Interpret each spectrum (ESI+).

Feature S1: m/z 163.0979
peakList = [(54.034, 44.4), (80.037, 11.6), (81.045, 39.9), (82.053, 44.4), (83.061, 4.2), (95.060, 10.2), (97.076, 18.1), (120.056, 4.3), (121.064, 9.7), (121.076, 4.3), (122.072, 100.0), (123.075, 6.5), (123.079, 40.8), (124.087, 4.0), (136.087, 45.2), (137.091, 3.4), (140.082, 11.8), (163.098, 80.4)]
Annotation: Composition C8H11N4+; not identified further. Confidence 1.00. RT = 474 s.
Peak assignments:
54.034 C3H4N+ (C5H7N3 lost)
80.037 C4H4N2+•
81.045 C4H5N2+ (C4H6N2 lost)
83.061 C4H7N2+ (C4H4N2 lost)
95.060 C5H7N2+ (C3H4N2 lost)
97.076 C5H9N2+ (C3H2N2 lost)
120.056 C6H6N3+ (C2H5N lost)
121.076 C7H9N2+ (CH2N2 lost)
122.072 C6H8N3+ (C2H3N lost)
123.079 C6H9N3+•
124.087 C6H10N3+ (C2HN lost)
136.087 C7H10N3+ (HCN lost)
163.098 C8H11N4+ precursor

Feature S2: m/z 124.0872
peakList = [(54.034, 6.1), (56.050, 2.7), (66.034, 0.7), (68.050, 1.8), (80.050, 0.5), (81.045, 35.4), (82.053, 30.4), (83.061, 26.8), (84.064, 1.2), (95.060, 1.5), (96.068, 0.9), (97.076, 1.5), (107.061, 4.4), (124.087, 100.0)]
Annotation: Composition C6H10N3+; not identified further. Confidence 1.00. RT = 479 s.
Peak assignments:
54.034 C3H4N+ (C3H6N2 lost)
56.050 C3H6N+ (C3H4N2 lost)
68.050 C4H6N+ (C2H4N2 lost)
81.045 C4H5N2+ (C2H5N lost)
83.061 C4H7N2+ (C2H3N lost)
95.060 C5H7N2+ (CH3N lost)
97.076 C5H9N2+ (HCN lost)
107.061 C6H7N2+ (NH3 lost)
124.087 C6H10N3+ precursor

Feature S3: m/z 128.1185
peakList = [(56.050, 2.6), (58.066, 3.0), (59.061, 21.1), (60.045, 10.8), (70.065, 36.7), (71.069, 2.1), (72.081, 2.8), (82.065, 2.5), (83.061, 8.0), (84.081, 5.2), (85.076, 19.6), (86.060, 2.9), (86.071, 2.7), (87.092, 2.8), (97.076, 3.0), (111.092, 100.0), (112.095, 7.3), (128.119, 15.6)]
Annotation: Composition C6H14N3+; not identified further. Confidence 1.00. RT = 460 s.
Structure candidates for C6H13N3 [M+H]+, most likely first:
2-(2-methyl-4,5-dihydroimidazol-1-yl)ethanamine, CC1=NCCN1CCN, p=0.10
not listed, p=0.90
Peak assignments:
59.061 C2H7N2+ (C4H7N lost)
70.065 C4H8N+ (C2H6N2 lost)
83.061 C4H7N2+ (C2H7N lost)
84.081 C5H10N+ (CH4N2 lost)
85.076 C4H9N2+ (C2H5N lost)
111.092 C6H11N2+ (NH3 lost)
128.119 C6H14N3+ precursor

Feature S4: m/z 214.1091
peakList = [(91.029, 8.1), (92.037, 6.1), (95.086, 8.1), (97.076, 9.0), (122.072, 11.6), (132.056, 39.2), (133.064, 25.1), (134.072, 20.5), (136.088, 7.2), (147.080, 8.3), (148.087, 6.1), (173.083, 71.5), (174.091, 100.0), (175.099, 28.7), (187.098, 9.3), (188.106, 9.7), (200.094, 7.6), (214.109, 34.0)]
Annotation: Composition C11H12N5+; not identified further. Confidence 0.96. RT = 461 s.
Peak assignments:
91.029 C5H3N2+ (C6H9N3 lost)
97.076 C5H9N2+ (C6H3N3 lost)
122.072 C6H8N3+ (C5H4N2 lost)
132.056 C7H6N3+ (C4H6N2 lost)
133.064 C7H7N3+•
134.072 C7H8N3+ (C4H4N2 lost)
136.088 C7H10N3+ (C4H2N2 lost)
148.087 C8H10N3+ (C3H2N2 lost)
173.083 C9H9N4+ (C2H3N lost)
174.091 C9H10N4+•
175.099 C9H11N4+ (C2HN lost)
187.098 C10H11N4+ (HCN lost)
200.094 C10H10N5+ (CH2 lost)
214.109 C11H12N5+ precursor

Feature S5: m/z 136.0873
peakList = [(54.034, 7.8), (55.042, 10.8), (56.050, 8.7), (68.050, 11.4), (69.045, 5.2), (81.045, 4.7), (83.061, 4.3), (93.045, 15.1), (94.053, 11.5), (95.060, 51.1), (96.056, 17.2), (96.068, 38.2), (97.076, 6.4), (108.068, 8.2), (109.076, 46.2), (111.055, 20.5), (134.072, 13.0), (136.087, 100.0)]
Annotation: Composition C7H10N3+; not identified further. Confidence 0.94. RT = 482 s.
Peak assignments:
54.034 C3H4N+ (C4H6N2 lost)
56.050 C3H6N+ (C4H4N2 lost)
68.050 C4H6N+ (C3H4N2 lost)
69.045 C3H5N2+ (C4H5N lost)
81.045 C4H5N2+ (C3H5N lost)
83.061 C4H7N2+ (C3H3N lost)
93.045 C5H5N2+ (C2H5N lost)
94.053 C5H6N2+•
95.060 C5H7N2+ (C2H3N lost)
96.056 C4H6N3+ (C3H4 lost)
97.076 C5H9N2+ (C2HN lost)
108.068 C6H8N2+•
109.076 C6H9N2+ (HCN lost)
136.087 C7H10N3+ precursor

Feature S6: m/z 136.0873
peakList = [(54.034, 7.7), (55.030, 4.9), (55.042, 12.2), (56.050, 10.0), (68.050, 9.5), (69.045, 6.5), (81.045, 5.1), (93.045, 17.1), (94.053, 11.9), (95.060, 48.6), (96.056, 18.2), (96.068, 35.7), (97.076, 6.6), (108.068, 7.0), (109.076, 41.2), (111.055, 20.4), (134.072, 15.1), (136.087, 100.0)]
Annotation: Composition C7H10N3+; not identified further. Confidence 0.94. RT = 472 s.
Peak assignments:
54.034 C3H4N+ (C4H6N2 lost)
55.030 C2H3N2+ (C5H7N lost)
56.050 C3H6N+ (C4H4N2 lost)
68.050 C4H6N+ (C3H4N2 lost)
69.045 C3H5N2+ (C4H5N lost)
81.045 C4H5N2+ (C3H5N lost)
93.045 C5H5N2+ (C2H5N lost)
94.053 C5H6N2+•
95.060 C5H7N2+ (C2H3N lost)
96.056 C4H6N3+ (C3H4 lost)
97.076 C5H9N2+ (C2HN lost)
108.068 C6H8N2+•
109.076 C6H9N2+ (HCN lost)
136.087 C7H10N3+ precursor

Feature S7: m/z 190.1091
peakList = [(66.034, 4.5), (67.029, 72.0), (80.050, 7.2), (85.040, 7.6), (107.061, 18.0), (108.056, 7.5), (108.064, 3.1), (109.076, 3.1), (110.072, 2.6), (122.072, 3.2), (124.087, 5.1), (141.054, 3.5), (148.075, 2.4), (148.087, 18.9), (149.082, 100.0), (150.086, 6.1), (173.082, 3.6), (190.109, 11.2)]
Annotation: Composition C9H12N5+; not identified further. Confidence 0.99. RT = 465 s.
Peak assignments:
66.034 C4H4N+ (C5H8N4 lost)
67.029 C3H3N2+ (C6H9N3 lost)
80.050 C5H6N+ (C4H6N4 lost)
107.061 C6H7N2+ (C3H5N3 lost)
108.056 C5H6N3+ (C4H6N2 lost)
124.087 C6H10N3+ (C3H2N2 lost)
148.087 C8H10N3+ (CH2N2 lost)
149.082 C7H9N4+ (C2H3N lost)
190.109 C9H12N5+ precursor

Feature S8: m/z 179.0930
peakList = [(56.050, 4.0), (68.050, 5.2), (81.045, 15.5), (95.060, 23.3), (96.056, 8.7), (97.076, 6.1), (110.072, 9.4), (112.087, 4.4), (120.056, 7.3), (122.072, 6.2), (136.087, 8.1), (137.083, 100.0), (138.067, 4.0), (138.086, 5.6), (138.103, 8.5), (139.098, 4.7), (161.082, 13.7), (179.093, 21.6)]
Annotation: Composition C8H11N4O+; not identified further. Confidence 0.96. RT = 470 s.
Peak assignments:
56.050 C3H6N+ (C5H5N3O lost)
68.050 C4H6N+ (C4H5N3O lost)
81.045 C4H5N2+ (C4H6N2O lost)
95.060 C5H7N2+ (C3H4N2O lost)
96.056 C4H6N3+ (C4H5NO lost)
97.076 C5H9N2+ (C3H2N2O lost)
110.072 C5H8N3+ (C3H3NO lost)
112.087 C5H10N3+ (C3HNO lost)
120.056 C6H6N3+ (C2H5NO lost)
122.072 C6H8N3+ (C2H3NO lost)
136.087 C7H10N3+ (HNCO lost)
137.083 C6H9N4+ (C2H2O lost)
138.067 C6H8N3O+ (C2H3N lost)
161.082 C8H9N4+ (H2O lost)
179.093 C8H11N4O+ precursor

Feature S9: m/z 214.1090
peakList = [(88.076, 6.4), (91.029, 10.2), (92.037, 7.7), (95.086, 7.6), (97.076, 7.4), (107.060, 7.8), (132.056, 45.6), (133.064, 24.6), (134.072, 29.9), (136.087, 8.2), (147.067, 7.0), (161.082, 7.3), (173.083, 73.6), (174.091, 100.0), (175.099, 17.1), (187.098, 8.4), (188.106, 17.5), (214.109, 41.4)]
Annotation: Composition C11H12N5+; not identified further. Confidence 0.96. RT = 481 s.
Peak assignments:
91.029 C5H3N2+ (C6H9N3 lost)
97.076 C5H9N2+ (C6H3N3 lost)
107.060 C6H7N2+ (C5H5N3 lost)
132.056 C7H6N3+ (C4H6N2 lost)
133.064 C7H7N3+•
134.072 C7H8N3+ (C4H4N2 lost)
136.087 C7H10N3+ (C4H2N2 lost)
147.067 C7H7N4+ (C4H5N lost)
161.082 C8H9N4+ (C3H3N lost)
173.083 C9H9N4+ (C2H3N lost)
174.091 C9H10N4+•
175.099 C9H11N4+ (C2HN lost)
187.098 C10H11N4+ (HCN lost)
188.106 C10H12N4+•
214.109 C11H12N5+ precursor

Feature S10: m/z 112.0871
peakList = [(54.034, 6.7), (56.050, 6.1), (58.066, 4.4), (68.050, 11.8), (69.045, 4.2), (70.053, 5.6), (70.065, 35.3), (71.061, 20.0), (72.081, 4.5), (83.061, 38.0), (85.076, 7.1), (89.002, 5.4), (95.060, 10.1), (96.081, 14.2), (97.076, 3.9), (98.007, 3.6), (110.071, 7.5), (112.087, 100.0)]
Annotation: Composition C5H10N3+; not identified further. Confidence 1.00. RT = 468 s.
Peak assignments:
54.034 C3H4N+ (C2H6N2 lost)
56.050 C3H6N+ (C2H4N2 lost)
58.066 C3H8N+ (C2H2N2 lost)
68.050 C4H6N+ (CH4N2 lost)
69.045 C3H5N2+ (C2H5N lost)
70.065 C4H8N+ (CH2N2 lost)
71.061 C3H7N2+ (C2H3N lost)
72.081 C4H10N+ (CN2 lost)
83.061 C4H7N2+ (CH3N lost)
85.076 C4H9N2+ (HCN lost)
95.060 C5H7N2+ (NH3 lost)
112.087 C5H10N3+ precursor

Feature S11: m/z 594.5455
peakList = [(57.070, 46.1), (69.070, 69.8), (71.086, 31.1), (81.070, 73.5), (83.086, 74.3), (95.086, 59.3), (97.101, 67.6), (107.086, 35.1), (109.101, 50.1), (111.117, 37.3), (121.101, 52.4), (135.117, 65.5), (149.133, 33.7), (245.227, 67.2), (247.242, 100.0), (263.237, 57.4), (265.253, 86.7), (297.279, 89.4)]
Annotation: Composition C37H72NO4+; not identified further. Class: Fatty Acyls. Confidence 1.00. RT = 475 s.
Peak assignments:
57.070 C4H9+
69.070 C5H9+
71.086 C5H11+
81.070 C6H9+
83.086 C6H11+
95.086 C7H11+
97.101 C7H13+
107.086 C8H11+
109.101 C8H13+
111.117 C8H15+
121.101 C9H13+
135.117 C10H15+
149.133 C11H17+
245.227 C18H29+
247.242 C18H31+
263.237 C18H31O+
265.253 C18H33O+
297.279 C19H37O2+

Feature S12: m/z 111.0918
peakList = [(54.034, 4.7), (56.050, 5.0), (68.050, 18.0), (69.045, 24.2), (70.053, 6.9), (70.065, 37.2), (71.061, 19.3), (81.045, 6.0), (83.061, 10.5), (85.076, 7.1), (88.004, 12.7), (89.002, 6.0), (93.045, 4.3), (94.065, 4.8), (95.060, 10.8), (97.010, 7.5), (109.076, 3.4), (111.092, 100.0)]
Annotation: Composition C6H11N2+; not identified further. Confidence 1.00. RT = 471 s.
Peak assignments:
54.034 C3H4N+ (C3H7N lost)
56.050 C3H6N+ (C3H5N lost)
68.050 C4H6N+ (C2H5N lost)
69.045 C3H5N2+ (C3H6 lost)
70.065 C4H8N+ (C2H3N lost)
71.061 C3H7N2+ (C3H4 lost)
81.045 C4H5N2+ (C2H6 lost)
83.061 C4H7N2+ (C2H4 lost)
85.076 C4H9N2+ (C2H2 lost)
94.065 C6H8N+ (NH3 lost)
95.060 C5H7N2+ (CH4 lost)
111.092 C6H11N2+ precursor

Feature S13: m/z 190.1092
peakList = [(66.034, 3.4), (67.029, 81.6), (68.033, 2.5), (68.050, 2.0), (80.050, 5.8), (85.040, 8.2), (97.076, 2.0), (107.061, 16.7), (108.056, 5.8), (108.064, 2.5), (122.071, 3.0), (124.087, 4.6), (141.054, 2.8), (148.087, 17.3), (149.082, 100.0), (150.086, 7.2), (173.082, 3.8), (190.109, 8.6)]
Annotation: Composition C9H12N5+; not identified further. Confidence 0.99. RT = 475 s.
Peak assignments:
67.029 C3H3N2+ (C6H9N3 lost)
80.050 C5H6N+ (C4H6N4 lost)
107.061 C6H7N2+ (C3H5N3 lost)
108.056 C5H6N3+ (C4H6N2 lost)
124.087 C6H10N3+ (C3H2N2 lost)
148.087 C8H10N3+ (CH2N2 lost)
149.082 C7H9N4+ (C2H3N lost)
190.109 C9H12N5+ precursor

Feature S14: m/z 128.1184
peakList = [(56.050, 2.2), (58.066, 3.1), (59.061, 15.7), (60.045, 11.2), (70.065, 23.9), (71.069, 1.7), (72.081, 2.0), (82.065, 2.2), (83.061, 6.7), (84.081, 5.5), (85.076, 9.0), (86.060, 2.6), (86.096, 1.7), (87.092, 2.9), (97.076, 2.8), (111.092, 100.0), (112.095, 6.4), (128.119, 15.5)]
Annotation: Composition C6H14N3+; not identified further. Confidence 1.00. RT = 470 s.
Structure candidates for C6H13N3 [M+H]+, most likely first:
2-(2-methyl-4,5-dihydroimidazol-1-yl)ethanamine, CC1=NCCN1CCN, p=0.10
not listed, p=0.90
Peak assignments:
59.061 C2H7N2+ (C4H7N lost)
70.065 C4H8N+ (C2H6N2 lost)
83.061 C4H7N2+ (C2H7N lost)
84.081 C5H10N+ (CH4N2 lost)
85.076 C4H9N2+ (C2H5N lost)
111.092 C6H11N2+ (NH3 lost)
128.119 C6H14N3+ precursor

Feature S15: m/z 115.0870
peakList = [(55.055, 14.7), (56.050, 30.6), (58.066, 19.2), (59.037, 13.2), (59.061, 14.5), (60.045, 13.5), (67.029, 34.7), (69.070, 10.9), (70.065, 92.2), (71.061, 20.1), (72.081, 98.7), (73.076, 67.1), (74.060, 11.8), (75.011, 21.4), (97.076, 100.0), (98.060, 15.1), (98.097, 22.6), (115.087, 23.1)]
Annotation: Ion C5H11N2O+, likely [M+H]+ of C5H10N2O; structure open. Confidence 0.91. RT = 472 s.
Peak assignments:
55.055 C4H7+ (CH4N2O lost)
56.050 C3H6N+ (C2H5NO lost)
58.066 C3H8N+ (C2H3NO lost)
59.061 C2H7N2+ (C3H4O lost)
60.045 C2H6NO+ (C3H5N lost)
67.029 C3H3N2+ (C2H8O lost)
70.065 C4H8N+ (CH3NO lost)
71.061 C3H7N2+ (C2H4O lost)
72.081 C4H10N+ (HNCO lost)
73.076 C3H9N2+ (C2H2O lost)
74.060 C3H8NO+ (C2H3N lost)
97.076 C5H9N2+ (H2O lost)
98.060 C5H8NO+ (NH3 lost)
115.087 C5H11N2O+ precursor

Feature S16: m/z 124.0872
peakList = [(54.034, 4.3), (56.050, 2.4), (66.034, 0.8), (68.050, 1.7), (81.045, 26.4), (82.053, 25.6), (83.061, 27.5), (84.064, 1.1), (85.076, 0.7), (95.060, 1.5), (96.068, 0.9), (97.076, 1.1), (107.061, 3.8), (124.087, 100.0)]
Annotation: Composition C6H10N3+; not identified further. Confidence 1.00. RT = 468 s.
Peak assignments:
54.034 C3H4N+ (C3H6N2 lost)
56.050 C3H6N+ (C3H4N2 lost)
68.050 C4H6N+ (C2H4N2 lost)
81.045 C4H5N2+ (C2H5N lost)
83.061 C4H7N2+ (C2H3N lost)
95.060 C5H7N2+ (CH3N lost)
97.076 C5H9N2+ (HCN lost)
107.061 C6H7N2+ (NH3 lost)
124.087 C6H10N3+ precursor

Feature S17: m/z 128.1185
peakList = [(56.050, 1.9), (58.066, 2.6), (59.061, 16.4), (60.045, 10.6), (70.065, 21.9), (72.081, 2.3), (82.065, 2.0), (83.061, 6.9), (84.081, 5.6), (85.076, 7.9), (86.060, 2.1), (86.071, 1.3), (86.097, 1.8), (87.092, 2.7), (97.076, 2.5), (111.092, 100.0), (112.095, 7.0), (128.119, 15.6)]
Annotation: Composition C6H14N3+; not identified further. Confidence 1.00. RT = 480 s.
Structure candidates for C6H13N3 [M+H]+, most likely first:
2-(2-methyl-4,5-dihydroimidazol-1-yl)ethanamine, CC1=NCCN1CCN, p=0.10
not listed, p=0.90
Peak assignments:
59.061 C2H7N2+ (C4H7N lost)
70.065 C4H8N+ (C2H6N2 lost)
83.061 C4H7N2+ (C2H7N lost)
84.081 C5H10N+ (CH4N2 lost)
85.076 C4H9N2+ (C2H5N lost)
111.092 C6H11N2+ (NH3 lost)
128.119 C6H14N3+ precursor

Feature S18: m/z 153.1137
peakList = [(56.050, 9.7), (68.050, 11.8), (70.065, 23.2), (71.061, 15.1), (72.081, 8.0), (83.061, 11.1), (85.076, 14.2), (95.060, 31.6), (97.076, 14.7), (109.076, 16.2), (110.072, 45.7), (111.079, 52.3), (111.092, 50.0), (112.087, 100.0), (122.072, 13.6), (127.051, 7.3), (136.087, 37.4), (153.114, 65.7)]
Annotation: Composition C7H13N4+; not identified further. Confidence 0.98. RT = 459 s.
Peak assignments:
56.050 C3H6N+ (C4H7N3 lost)
68.050 C4H6N+ (C3H7N3 lost)
70.065 C4H8N+ (C3H5N3 lost)
71.061 C3H7N2+ (C4H6N2 lost)
72.081 C4H10N+ (C3H3N3 lost)
83.061 C4H7N2+ (C3H6N2 lost)
85.076 C4H9N2+ (C3H4N2 lost)
95.060 C5H7N2+ (C2H6N2 lost)
97.076 C5H9N2+ (C2H4N2 lost)
109.076 C6H9N2+ (CH4N2 lost)
110.072 C5H8N3+ (C2H5N lost)
111.092 C6H11N2+ (CH2N2 lost)
112.087 C5H10N3+ (C2H3N lost)
122.072 C6H8N3+ (CH5N lost)
136.087 C7H10N3+ (NH3 lost)
153.114 C7H13N4+ precursor

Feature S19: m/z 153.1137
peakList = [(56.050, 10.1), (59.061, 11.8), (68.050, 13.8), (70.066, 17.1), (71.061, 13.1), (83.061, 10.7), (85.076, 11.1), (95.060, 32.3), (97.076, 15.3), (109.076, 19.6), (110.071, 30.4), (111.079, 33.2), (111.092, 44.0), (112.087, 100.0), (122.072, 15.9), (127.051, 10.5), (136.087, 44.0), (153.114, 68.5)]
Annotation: Composition C7H13N4+; not identified further. Confidence 1.00. RT = 479 s.
Peak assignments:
56.050 C3H6N+ (C4H7N3 lost)
59.061 C2H7N2+ (C5H6N2 lost)
68.050 C4H6N+ (C3H7N3 lost)
70.066 C4H8N+ (C3H5N3 lost)
71.061 C3H7N2+ (C4H6N2 lost)
83.061 C4H7N2+ (C3H6N2 lost)
85.076 C4H9N2+ (C3H4N2 lost)
95.060 C5H7N2+ (C2H6N2 lost)
97.076 C5H9N2+ (C2H4N2 lost)
109.076 C6H9N2+ (CH4N2 lost)
110.071 C5H8N3+ (C2H5N lost)
111.092 C6H11N2+ (CH2N2 lost)
112.087 C5H10N3+ (C2H3N lost)
122.072 C6H8N3+ (CH5N lost)
136.087 C7H10N3+ (NH3 lost)
153.114 C7H13N4+ precursor

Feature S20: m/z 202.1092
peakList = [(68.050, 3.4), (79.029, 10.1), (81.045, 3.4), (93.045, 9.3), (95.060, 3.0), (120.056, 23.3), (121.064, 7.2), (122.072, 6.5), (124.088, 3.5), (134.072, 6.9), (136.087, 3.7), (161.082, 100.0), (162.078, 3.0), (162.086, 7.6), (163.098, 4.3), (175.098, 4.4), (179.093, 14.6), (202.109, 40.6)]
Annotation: Composition C10H12N5+; not identified further. Confidence 0.99. RT = 466 s.
Peak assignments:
79.029 C4H3N2+ (C6H9N3 lost)
93.045 C5H5N2+ (C5H7N3 lost)
120.056 C6H6N3+ (C4H6N2 lost)
122.072 C6H8N3+ (C4H4N2 lost)
134.072 C7H8N3+ (C3H4N2 lost)
161.082 C8H9N4+ (C2H3N lost)
163.098 C8H11N4+ (C2HN lost)
175.098 C9H11N4+ (HCN lost)
202.109 C10H12N5+ precursor

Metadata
Organism: Homo sapiens
Instrument: Q Exactive
Preparation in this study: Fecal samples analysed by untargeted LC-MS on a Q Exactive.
Material: feces
Clinical group: inflammatory bowel disease
Data set: IBD Stool Samples Metabolomics
